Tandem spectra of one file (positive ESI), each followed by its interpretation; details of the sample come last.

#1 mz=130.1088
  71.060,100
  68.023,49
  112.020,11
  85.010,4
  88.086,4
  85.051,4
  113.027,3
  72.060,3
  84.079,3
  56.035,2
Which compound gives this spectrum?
Ion C4H12N5+, likely [M+H]+ of C4H11N5; structure open. Likely class: Organonitrogen compounds. (p = 0.96). Retention time: 17 s.

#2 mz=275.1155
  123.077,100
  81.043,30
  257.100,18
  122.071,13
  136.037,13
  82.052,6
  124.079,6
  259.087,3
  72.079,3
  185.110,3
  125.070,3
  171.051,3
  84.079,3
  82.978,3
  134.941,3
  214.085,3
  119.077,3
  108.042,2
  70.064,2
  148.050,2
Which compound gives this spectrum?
Ion C13H15N4O3+, likely [M+H]+ of C13H14N4O3; structure open. Likely class: Benzene and substituted derivatives. (p = 0.91). Retention time: 141 s.

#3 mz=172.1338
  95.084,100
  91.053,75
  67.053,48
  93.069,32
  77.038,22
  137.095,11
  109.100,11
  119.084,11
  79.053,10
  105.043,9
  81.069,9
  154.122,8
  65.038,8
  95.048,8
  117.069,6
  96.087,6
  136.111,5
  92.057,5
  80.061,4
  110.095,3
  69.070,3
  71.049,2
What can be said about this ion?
gabapentin, C9H17NO2, [M+H]+, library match (level 2). SMILES NCC1(CC(=O)O)CCCCC1. (Organic acids and derivatives > Carboxylic acids and derivatives). Retention time: 152 s.

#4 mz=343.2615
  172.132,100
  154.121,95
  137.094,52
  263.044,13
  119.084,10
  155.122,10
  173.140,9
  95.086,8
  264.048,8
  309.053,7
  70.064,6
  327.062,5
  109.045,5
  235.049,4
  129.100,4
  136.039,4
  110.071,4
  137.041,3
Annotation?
Composition C18H35N2O4+; not identified further. Likely class: Carboxylic acids and derivatives. (p = 1.00). Retention time: 154 s.

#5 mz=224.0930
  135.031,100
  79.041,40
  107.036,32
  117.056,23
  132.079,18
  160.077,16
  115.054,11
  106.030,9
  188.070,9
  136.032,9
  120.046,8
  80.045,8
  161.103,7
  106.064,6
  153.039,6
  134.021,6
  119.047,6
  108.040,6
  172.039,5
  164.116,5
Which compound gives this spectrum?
Ion C11H14NO4+, likely [M+H]+ of C11H13NO4; structure open. (p = 0.93). Retention time: 159 s.

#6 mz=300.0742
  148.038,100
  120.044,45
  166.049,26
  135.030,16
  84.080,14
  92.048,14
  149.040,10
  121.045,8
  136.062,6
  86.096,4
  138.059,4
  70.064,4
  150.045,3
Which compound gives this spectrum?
Ion C12H14NO8+, likely [M+H]+ of C12H13NO8; structure open. (p = 0.92). Retention time: 160 s.

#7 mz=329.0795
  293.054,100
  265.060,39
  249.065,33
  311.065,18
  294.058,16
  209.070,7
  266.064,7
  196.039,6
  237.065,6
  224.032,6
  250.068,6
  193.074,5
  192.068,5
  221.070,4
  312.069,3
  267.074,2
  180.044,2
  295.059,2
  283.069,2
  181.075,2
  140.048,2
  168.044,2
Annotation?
Ion C16H13N2O6+, likely [M+H]+ of C16H12N2O6; structure open. (p = 0.98). Retention time: 165 s.
Candidates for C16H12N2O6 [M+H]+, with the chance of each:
- Actinocin, Cc1c2oc3c(C)ccc(C(=O)O)c3nc-2c(C(=O)O)c(N)c1=O (0.11)
- none of these (0.89)

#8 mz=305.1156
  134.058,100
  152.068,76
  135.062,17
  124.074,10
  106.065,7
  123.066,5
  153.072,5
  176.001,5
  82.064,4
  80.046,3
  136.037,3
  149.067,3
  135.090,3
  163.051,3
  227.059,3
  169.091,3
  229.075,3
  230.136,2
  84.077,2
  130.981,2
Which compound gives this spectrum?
Ion C15H17N2O5+, likely [M+H]+ of C15H16N2O5; structure open. (p = 0.95). Retention time: 165 s.

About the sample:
Organism or sample type: Homo sapiens
Acquired on: maXis
Material: feces
Clinical group: Crohn's disease
Title: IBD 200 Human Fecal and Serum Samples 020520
